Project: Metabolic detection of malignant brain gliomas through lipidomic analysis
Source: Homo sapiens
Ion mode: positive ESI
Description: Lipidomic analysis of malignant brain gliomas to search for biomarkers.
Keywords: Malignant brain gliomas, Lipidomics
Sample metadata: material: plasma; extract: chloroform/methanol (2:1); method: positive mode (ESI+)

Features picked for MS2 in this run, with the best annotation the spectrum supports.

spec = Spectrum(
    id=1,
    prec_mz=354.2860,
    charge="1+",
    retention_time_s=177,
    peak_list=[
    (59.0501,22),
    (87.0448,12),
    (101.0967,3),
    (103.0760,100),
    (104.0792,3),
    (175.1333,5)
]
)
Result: C17H40NO6+; most likely C17H36O6 as [M+NH4]+. No structure assigned. Likely class: Organooxygen compounds.
Possible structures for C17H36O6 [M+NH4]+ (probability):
CCCCOCCOCCOCOCCOCCOCCCC, p=0.42
something else, p=0.58
Peak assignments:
59.0501: C3H7O+
87.0448: C4H7O2+
103.0760: C5H11O2+
175.1333: C9H19O3+

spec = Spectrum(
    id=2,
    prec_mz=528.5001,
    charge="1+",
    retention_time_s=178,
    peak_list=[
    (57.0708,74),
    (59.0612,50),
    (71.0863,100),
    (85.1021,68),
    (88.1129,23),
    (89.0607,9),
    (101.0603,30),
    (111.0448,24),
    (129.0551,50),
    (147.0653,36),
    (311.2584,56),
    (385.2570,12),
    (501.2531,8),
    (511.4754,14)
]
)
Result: Composition C32H66NO4+; not identified further. Likely class: Fatty Acyls.
Peak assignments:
57.0708: C4H9+
71.0863: C5H11+
85.1021: C6H13+
101.0603: C5H9O2+
111.0448: C6H7O2+
129.0551: C6H9O3+
147.0653: C6H11O4+
511.4754: C32H63O4+

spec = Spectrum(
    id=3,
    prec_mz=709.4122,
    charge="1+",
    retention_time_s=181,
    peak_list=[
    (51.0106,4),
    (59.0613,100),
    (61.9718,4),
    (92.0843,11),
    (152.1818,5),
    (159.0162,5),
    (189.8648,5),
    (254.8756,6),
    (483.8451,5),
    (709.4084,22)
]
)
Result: Unassigned.

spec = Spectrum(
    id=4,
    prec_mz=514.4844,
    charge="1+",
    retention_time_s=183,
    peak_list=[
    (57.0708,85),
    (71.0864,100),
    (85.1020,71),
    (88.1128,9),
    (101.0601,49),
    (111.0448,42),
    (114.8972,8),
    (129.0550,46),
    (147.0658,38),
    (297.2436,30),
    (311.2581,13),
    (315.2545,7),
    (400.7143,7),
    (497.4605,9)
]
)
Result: Composition C31H64NO4+; not identified further.
Peak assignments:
57.0708: C4H9+
71.0864: C5H11+
85.1020: C6H13+
101.0601: C5H9O2+
111.0448: C6H7O2+
129.0550: C6H9O3+
147.0658: C6H11O4+
315.2545: C18H35O4+
497.4605: C31H61O4+

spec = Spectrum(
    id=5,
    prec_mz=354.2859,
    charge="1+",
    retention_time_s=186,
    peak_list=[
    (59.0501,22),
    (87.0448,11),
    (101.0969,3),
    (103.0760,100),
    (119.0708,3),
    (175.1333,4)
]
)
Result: C17H40NO6+; most likely C17H36O6 as [M+NH4]+. No structure assigned. Likely class: Organooxygen compounds.
Possible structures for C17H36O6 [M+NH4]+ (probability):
CCCCOCCOCCOCOCCOCCOCCCC, p=0.42
something else, p=0.58
Peak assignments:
59.0501: C3H7O+
87.0448: C4H7O2+
103.0760: C5H11O2+
175.1333: C9H19O3+

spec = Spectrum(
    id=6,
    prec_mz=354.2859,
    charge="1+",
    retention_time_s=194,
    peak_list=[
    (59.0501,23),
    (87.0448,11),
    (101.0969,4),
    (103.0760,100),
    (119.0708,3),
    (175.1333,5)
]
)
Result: C17H40NO6+; most likely C17H36O6 as [M+NH4]+. No structure assigned. Likely class: Organooxygen compounds.
Possible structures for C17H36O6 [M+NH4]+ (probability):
CCCCOCCOCCOCOCCOCCOCCCC, p=0.42
something else, p=0.58
Peak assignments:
59.0501: C3H7O+
87.0448: C4H7O2+
103.0760: C5H11O2+
175.1333: C9H19O3+

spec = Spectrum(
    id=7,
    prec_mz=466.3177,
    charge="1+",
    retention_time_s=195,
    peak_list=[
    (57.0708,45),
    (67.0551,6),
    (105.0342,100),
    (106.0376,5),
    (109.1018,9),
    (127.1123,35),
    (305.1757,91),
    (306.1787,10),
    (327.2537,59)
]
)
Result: C26H44NO6+; most likely C26H40O6 as [M+NH4]+. No structure assigned.
Possible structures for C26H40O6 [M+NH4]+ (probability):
2,3-di(octanoyloxy)propyl benzoate, CCCCCCCC(=O)OCC(COC(=O)c1ccccc1)OC(=O)CCCCCCC, p=0.49
CCCCCCCC(=O)OCC(COC(=O)CCCCCCC)OC(=O)c1ccccc1 (in silico), p=0.04
something else, p=0.47
Peak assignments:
57.0708: C4H9+
67.0551: C5H7+
105.0342: C7H5O+
109.1018: C8H13+
127.1123: C8H15O+
305.1757: C18H25O4+
327.2537: C19H35O4+

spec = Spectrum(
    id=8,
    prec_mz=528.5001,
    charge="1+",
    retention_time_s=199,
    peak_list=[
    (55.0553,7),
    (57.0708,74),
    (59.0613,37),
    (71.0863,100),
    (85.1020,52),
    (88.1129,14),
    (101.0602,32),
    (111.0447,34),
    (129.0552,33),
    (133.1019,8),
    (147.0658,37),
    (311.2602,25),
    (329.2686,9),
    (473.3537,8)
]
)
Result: Composition C32H66NO4+; not identified further.
Peak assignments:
55.0553: C4H7+
57.0708: C4H9+
71.0863: C5H11+
85.1020: C6H13+
101.0602: C5H9O2+
111.0447: C6H7O2+
129.0552: C6H9O3+
133.1019: C10H13+
147.0658: C6H11O4+

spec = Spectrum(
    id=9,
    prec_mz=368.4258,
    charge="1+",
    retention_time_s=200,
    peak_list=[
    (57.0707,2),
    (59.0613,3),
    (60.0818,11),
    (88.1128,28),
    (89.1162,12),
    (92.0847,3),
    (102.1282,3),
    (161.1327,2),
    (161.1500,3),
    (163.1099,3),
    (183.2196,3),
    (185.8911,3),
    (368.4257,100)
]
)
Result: Composition C25H54N+; not identified further. Likely class: Organonitrogen compounds.
Possible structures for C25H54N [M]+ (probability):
docosyl(trimethyl)azanium, CCCCCCCCCCCCCCCCCCCCCC[N+](C)(C)C, p=0.14
diethyl-icosyl-methylazanium, CCCCCCCCCCCCCCCCCCCC[N+](C)(CC)CC, p=0.05
something else, p=0.81
Peak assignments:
57.0707: C4H9+
60.0818: C3H10N+
88.1128: C5H14N+
102.1282: C6H16N+
368.4257: C25H54N+ precursor

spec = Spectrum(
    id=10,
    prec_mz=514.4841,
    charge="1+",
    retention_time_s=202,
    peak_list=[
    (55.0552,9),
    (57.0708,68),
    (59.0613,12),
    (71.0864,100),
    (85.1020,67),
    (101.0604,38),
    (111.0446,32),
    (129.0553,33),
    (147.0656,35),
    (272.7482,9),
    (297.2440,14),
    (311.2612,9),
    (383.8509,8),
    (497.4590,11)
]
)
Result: Composition C31H64NO4+; not identified further.
Peak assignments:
55.0552: C4H7+
57.0708: C4H9+
71.0864: C5H11+
85.1020: C6H13+
101.0604: C5H9O2+
111.0446: C6H7O2+
129.0553: C6H9O3+
147.0656: C6H11O4+
497.4590: C31H61O4+

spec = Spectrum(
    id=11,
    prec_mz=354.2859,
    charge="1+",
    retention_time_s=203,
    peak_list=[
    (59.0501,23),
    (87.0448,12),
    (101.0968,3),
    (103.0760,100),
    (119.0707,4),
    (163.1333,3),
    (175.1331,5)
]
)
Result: C17H40NO6+; most likely C17H36O6 as [M+NH4]+. No structure assigned. Likely class: Organooxygen compounds.
Possible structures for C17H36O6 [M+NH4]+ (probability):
CCCCOCCOCCOCOCCOCCOCCCC, p=0.42
something else, p=0.58
Peak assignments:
59.0501: C3H7O+
87.0448: C4H7O2+
103.0760: C5H11O2+
119.0707: C5H11O3+
175.1331: C9H19O3+

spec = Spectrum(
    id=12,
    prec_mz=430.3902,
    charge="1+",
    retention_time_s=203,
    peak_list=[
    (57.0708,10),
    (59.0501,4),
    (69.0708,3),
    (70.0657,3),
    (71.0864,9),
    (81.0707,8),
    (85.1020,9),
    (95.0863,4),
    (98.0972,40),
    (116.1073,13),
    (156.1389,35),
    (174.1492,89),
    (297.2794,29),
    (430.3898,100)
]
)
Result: C25H52NO4+; most likely C25H51NO4 as [M+H]+. No structure assigned. Likely class: Fatty Acyls.
Possible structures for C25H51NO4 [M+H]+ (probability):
CCCCCCCCCCCCCCCC(=O)OC(C)CN(CC(C)O)CC(C)O (in silico), p=0.19
something else, p=0.81
Peak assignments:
57.0708: C4H9+
59.0501: C3H7O+
71.0864: C5H11+
81.0707: C6H9+
85.1020: C6H13+
95.0863: C7H11+
98.0972: C6H12N+
116.1073: C6H14NO+
156.1389: C9H18NO+
174.1492: C9H20NO2+
297.2794: C19H37O2+
430.3898: C25H52NO4+ precursor

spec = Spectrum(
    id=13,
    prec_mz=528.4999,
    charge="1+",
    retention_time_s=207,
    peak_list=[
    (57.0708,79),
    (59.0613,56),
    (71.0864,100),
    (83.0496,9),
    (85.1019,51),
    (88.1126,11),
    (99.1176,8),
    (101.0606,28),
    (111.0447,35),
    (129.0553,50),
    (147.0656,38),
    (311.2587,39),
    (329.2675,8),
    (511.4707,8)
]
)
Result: C32H66NO4+; most likely C32H62O4 as [M+NH4]+. No structure assigned. Likely class: Fatty Acyls.
Possible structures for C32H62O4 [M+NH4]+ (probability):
bis(11-methyldodecyl) hexanedioate, CC(C)CCCCCCCCCCOC(=O)CCCCC(=O)OCCCCCCCCCCC(C)C, p=0.16
ditridecyl hexanedioate, CCCCCCCCCCCCCOC(=O)CCCCC(=O)OCCCCCCCCCCCCC, p=0.12
something else, p=0.72
Peak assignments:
57.0708: C4H9+
71.0864: C5H11+
83.0496: C5H7O+
85.1019: C6H13+
99.1176: C7H15+
101.0606: C5H9O2+
111.0447: C6H7O2+
129.0553: C6H9O3+
147.0656: C6H11O4+

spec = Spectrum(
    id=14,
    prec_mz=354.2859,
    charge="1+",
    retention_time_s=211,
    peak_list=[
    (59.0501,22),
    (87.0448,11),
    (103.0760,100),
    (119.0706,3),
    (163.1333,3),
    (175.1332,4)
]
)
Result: C17H40NO6+; most likely C17H36O6 as [M+NH4]+. No structure assigned. Likely class: Organooxygen compounds.
Possible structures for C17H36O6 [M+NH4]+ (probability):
CCCCOCCOCCOCOCCOCCOCCCC, p=0.42
something else, p=0.58
Peak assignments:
59.0501: C3H7O+
87.0448: C4H7O2+
103.0760: C5H11O2+
175.1332: C9H19O3+

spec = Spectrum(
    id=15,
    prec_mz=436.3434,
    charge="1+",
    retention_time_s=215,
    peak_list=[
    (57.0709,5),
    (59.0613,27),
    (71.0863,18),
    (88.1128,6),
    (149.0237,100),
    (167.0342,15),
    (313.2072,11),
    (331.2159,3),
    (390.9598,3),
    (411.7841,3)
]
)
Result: C26H46NO4+; most likely C26H42O4 as [M+NH4]+. No structure assigned. Likely class: Benzene and substituted derivatives.
Peak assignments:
57.0709: C4H9+
71.0863: C5H11+
149.0237: C8H5O3+
167.0342: C8H7O4+

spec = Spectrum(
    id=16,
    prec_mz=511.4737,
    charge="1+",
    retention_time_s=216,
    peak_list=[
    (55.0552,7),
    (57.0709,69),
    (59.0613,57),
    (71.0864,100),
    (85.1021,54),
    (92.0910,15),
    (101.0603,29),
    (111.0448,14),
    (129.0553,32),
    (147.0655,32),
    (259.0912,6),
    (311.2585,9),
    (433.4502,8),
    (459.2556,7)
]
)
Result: Composition C32H63O4+; not identified further. Likely class: Fatty Acyls.
Peak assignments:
55.0552: C4H7+
57.0709: C4H9+
71.0864: C5H11+
85.1021: C6H13+
101.0603: C5H9O2+
111.0448: C6H7O2+
129.0553: C6H9O3+
147.0655: C6H11O4+
311.2585: C19H35O3+

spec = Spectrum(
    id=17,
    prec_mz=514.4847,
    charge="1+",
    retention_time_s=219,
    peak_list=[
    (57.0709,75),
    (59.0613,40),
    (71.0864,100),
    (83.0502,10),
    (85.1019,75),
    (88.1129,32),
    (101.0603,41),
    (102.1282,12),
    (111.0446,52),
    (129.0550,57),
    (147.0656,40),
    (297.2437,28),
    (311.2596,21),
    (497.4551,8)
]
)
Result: Composition C31H64NO4+; not identified further.
Peak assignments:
57.0709: C4H9+
71.0864: C5H11+
83.0502: C5H7O+
85.1019: C6H13+
101.0603: C5H9O2+
111.0446: C6H7O2+
129.0550: C6H9O3+
147.0656: C6H11O4+

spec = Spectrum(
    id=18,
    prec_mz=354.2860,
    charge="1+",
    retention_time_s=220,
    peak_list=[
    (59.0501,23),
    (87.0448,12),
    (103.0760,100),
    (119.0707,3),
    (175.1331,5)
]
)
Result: C17H40NO6+; most likely C17H36O6 as [M+NH4]+. No structure assigned.
Possible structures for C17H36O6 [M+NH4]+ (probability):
CCCCOCCOCCOCOCCOCCOCCCC, p=0.42
something else, p=0.58
Peak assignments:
59.0501: C3H7O+
87.0448: C4H7O2+
103.0760: C5H11O2+
175.1331: C9H19O3+

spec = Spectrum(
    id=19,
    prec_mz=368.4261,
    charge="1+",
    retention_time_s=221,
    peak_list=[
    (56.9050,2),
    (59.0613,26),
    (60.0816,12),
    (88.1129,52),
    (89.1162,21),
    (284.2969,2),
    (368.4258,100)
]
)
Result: Composition C25H54N+; not identified further.
Possible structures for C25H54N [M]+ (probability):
docosyl(trimethyl)azanium, CCCCCCCCCCCCCCCCCCCCCC[N+](C)(C)C, p=0.14
diethyl-icosyl-methylazanium, CCCCCCCCCCCCCCCCCCCC[N+](C)(CC)CC, p=0.05
something else, p=0.81
Peak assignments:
60.0816: C3H10N+
88.1129: C5H14N+
368.4258: C25H54N+ precursor

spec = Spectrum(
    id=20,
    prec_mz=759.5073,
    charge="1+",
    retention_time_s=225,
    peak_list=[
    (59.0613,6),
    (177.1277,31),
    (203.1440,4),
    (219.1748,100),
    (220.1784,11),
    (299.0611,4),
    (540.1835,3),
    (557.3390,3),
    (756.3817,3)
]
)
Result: Unassigned.

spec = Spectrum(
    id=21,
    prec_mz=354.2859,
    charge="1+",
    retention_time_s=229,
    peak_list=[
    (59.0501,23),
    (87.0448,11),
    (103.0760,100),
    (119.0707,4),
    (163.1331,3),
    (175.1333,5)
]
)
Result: C17H40NO6+; most likely C17H36O6 as [M+NH4]+. No structure assigned. Likely class: Organooxygen compounds.
Possible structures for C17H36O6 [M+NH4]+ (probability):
CCCCOCCOCCOCOCCOCCOCCCC, p=0.42
something else, p=0.58
Peak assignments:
59.0501: C3H7O+
87.0448: C4H7O2+
103.0760: C5H11O2+
175.1333: C9H19O3+

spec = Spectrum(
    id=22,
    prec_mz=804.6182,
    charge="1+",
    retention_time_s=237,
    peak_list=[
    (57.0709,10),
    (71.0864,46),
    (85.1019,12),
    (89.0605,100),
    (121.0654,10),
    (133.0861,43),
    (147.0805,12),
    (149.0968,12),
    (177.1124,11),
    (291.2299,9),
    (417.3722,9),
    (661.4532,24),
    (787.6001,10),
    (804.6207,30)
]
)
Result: C44H86NO11+; most likely C44H82O11 as [M+NH4]+. No structure assigned. Likely class: Phenol ethers.
Possible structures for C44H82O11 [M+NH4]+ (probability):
CCCCCCCCCCCCCCCCCCc1ccc(OCCOCCOCCOCCOCCOCCOCCOCCOCCOCCO)cc1, p=0.44
something else, p=0.56
Peak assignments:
57.0709: C4H9+
71.0864: C5H11+
85.1019: C6H13+
121.0654: C8H9O+
147.0805: C10H11O+
149.0968: C10H13O+
661.4532: C35H65O11+
787.6001: C44H83O11+
804.6207: C44H86NO11+ precursor

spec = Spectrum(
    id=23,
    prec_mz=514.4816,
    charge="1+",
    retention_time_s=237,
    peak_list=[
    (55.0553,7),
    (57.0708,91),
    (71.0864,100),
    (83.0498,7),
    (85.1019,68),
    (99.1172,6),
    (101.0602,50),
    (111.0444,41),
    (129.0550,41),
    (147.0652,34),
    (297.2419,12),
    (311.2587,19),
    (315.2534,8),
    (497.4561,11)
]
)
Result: C31H64NO4+; most likely C31H60O4 as [M+NH4]+. No structure assigned. Likely class: Fatty Acyls.
Possible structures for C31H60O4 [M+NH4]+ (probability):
1-O-dodecyl 6-O-tridecyl hexanedioate, CCCCCCCCCCCCCOC(=O)CCCCC(=O)OCCCCCCCCCCCC, p=0.11
CC(C)CCCCCCCCCCOC(=O)CCCCC(=O)OCCCCCCCCCC(C)C (in silico), p=0.04
something else, p=0.85
Peak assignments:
55.0553: C4H7+
57.0708: C4H9+
71.0864: C5H11+
83.0498: C5H7O+
85.1019: C6H13+
99.1172: C7H15+
101.0602: C5H9O2+
111.0444: C6H7O2+
129.0550: C6H9O3+
147.0652: C6H11O4+
315.2534: C18H35O4+

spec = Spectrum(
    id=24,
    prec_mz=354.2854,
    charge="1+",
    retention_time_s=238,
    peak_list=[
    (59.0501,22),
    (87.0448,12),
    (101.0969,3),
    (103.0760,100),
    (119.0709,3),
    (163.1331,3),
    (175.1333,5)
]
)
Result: C17H40NO6+; most likely C17H36O6 as [M+NH4]+. No structure assigned. Likely class: Organooxygen compounds.
Possible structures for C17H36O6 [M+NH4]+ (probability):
CCCCOCCOCCOCOCCOCCOCCCC, p=0.42
something else, p=0.58
Peak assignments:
59.0501: C3H7O+
87.0448: C4H7O2+
103.0760: C5H11O2+
175.1333: C9H19O3+

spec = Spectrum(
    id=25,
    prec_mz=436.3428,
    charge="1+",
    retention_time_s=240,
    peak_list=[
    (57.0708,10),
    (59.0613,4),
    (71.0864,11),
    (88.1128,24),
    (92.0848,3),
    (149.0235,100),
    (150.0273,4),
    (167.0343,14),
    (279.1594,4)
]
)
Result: Composition C26H46NO4+; not identified further. Likely class: Benzene and substituted derivatives.
Peak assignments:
57.0708: C4H9+
71.0864: C5H11+
149.0235: C8H5O3+
167.0343: C8H7O4+
279.1594: C16H23O4+

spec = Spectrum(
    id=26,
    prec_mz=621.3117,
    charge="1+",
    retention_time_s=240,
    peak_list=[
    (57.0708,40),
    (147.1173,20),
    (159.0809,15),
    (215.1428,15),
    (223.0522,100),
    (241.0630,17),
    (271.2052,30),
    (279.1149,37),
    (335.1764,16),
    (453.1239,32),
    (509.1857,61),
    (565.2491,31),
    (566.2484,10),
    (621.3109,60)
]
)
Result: C33H51O7P2+; most likely C33H50O7P2 as [M+H]+. No structure assigned.
Possible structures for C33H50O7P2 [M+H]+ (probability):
CC(C)(C)c1ccc(OP2OCC3(CO2)COP(=O)(Oc2ccc(C(C)(C)C)cc2C(C)(C)C)OC3)c(C(C)(C)C)c1, p=0.30
CC(C)(C)c1ccc(OP2(=O)OCC3(CO2)COP(=O)(c2ccc(C(C)(C)C)cc2C(C)(C)C)OC3)c(C(C)(C)C)c1 (in silico), p=0.03
something else, p=0.67
Peak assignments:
57.0708: C4H9+
147.1173: C11H15+
159.0809: C11H11O+
223.0522: C11H12O3P+
241.0630: C11H14O4P+
335.1764: C12H33O6P2+
453.1239: C21H27O7P2+
565.2491: C29H43O7P2+
621.3109: C33H51O7P2+ precursor

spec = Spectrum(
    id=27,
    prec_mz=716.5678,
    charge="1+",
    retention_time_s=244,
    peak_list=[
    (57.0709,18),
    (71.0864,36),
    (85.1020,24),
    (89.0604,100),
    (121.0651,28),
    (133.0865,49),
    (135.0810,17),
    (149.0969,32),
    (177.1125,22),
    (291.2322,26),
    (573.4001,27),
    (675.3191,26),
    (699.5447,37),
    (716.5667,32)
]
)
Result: Composition C40H78NO9+; not identified further. Likely class: Phenol ethers.
Peak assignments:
57.0709: C4H9+
71.0864: C5H11+
85.1020: C6H13+
121.0651: C8H9O+
135.0810: C9H11O+
149.0969: C10H13O+
291.2322: C19H31O2+
699.5447: C40H75O9+
716.5667: C40H78NO9+ precursor

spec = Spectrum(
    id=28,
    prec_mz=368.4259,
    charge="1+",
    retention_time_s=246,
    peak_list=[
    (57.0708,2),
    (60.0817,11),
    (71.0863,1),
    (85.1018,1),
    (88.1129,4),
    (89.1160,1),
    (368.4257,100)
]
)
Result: Composition C25H54N+; not identified further. Likely class: Organonitrogen compounds.
Peak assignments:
57.0708: C4H9+
60.0817: C3H10N+
71.0863: C5H11+
85.1018: C6H13+
88.1129: C5H14N+
368.4257: C25H54N+ precursor

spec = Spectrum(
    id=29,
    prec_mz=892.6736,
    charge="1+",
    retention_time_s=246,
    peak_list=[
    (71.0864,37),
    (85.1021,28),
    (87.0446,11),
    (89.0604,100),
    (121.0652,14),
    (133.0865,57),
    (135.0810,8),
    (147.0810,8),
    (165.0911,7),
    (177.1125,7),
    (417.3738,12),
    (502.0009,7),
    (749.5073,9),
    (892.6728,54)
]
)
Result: C48H94NO13+; most likely C48H90O13 as [M+NH4]+. No structure assigned.
Peak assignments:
71.0864: C5H11+
85.1021: C6H13+
87.0446: C4H7O2+
121.0652: C8H9O+
135.0810: C9H11O+
147.0810: C10H11O+
165.0911: C10H13O2+
417.3738: C28H49O2+
749.5073: C39H73O13+
892.6728: C48H94NO13+ precursor

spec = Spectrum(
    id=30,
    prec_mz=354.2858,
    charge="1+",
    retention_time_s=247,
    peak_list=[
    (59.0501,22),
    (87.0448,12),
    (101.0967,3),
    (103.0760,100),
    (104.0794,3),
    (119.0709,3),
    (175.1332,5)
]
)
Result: C17H40NO6+; most likely C17H36O6 as [M+NH4]+. No structure assigned.
Possible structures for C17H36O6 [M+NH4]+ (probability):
CCCCOCCOCCOCOCCOCCOCCCC, p=0.42
something else, p=0.58
Peak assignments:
59.0501: C3H7O+
87.0448: C4H7O2+
103.0760: C5H11O2+
175.1332: C9H19O3+

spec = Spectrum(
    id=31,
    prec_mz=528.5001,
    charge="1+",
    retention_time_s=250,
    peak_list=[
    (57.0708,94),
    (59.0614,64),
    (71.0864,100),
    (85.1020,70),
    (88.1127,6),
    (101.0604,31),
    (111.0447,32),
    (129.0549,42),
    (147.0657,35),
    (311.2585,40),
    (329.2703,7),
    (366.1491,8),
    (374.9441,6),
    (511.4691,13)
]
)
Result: C32H66NO4+; most likely C32H62O4 as [M+NH4]+. No structure assigned. Likely class: Fatty Acyls.
Possible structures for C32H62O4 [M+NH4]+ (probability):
bis(11-methyldodecyl) hexanedioate, CC(C)CCCCCCCCCCOC(=O)CCCCC(=O)OCCCCCCCCCCC(C)C, p=0.16
ditridecyl hexanedioate, CCCCCCCCCCCCCOC(=O)CCCCC(=O)OCCCCCCCCCCCCC, p=0.12
something else, p=0.72
Peak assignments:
57.0708: C4H9+
71.0864: C5H11+
85.1020: C6H13+
101.0604: C5H9O2+
111.0447: C6H7O2+
129.0549: C6H9O3+
147.0657: C6H11O4+
329.2703: C19H37O4+

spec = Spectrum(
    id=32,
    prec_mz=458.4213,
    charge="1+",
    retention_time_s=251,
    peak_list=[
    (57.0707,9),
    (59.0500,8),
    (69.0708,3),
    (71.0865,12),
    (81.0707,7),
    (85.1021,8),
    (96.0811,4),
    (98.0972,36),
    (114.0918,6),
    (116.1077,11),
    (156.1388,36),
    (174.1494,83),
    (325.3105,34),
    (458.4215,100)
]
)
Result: Composition C27H56NO4+; not identified further. Likely class: Fatty Acyls.
Possible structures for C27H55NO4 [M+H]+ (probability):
CCCCCCCCCCCCCCCCCC(=O)OC(C)CN(CC(C)O)CC(C)O (in silico), p=0.12
something else, p=0.88
Peak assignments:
57.0707: C4H9+
59.0500: C3H7O+
71.0865: C5H11+
81.0707: C6H9+
85.1021: C6H13+
96.0811: C6H10N+
98.0972: C6H12N+
114.0918: C6H12NO+
116.1077: C6H14NO+
156.1388: C9H18NO+
174.1494: C9H20NO2+
325.3105: C21H41O2+
458.4215: C27H56NO4+ precursor

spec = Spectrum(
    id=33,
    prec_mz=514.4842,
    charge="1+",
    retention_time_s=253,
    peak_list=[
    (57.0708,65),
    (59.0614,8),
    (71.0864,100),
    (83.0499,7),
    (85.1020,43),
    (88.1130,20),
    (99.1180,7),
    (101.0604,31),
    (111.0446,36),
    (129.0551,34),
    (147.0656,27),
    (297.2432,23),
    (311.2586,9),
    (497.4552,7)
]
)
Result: Composition C31H64NO4+; not identified further. Likely class: Fatty Acyls.
Peak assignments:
57.0708: C4H9+
71.0864: C5H11+
83.0499: C5H7O+
85.1020: C6H13+
99.1180: C7H15+
101.0604: C5H9O2+
111.0446: C6H7O2+
129.0551: C6H9O3+
147.0656: C6H11O4+
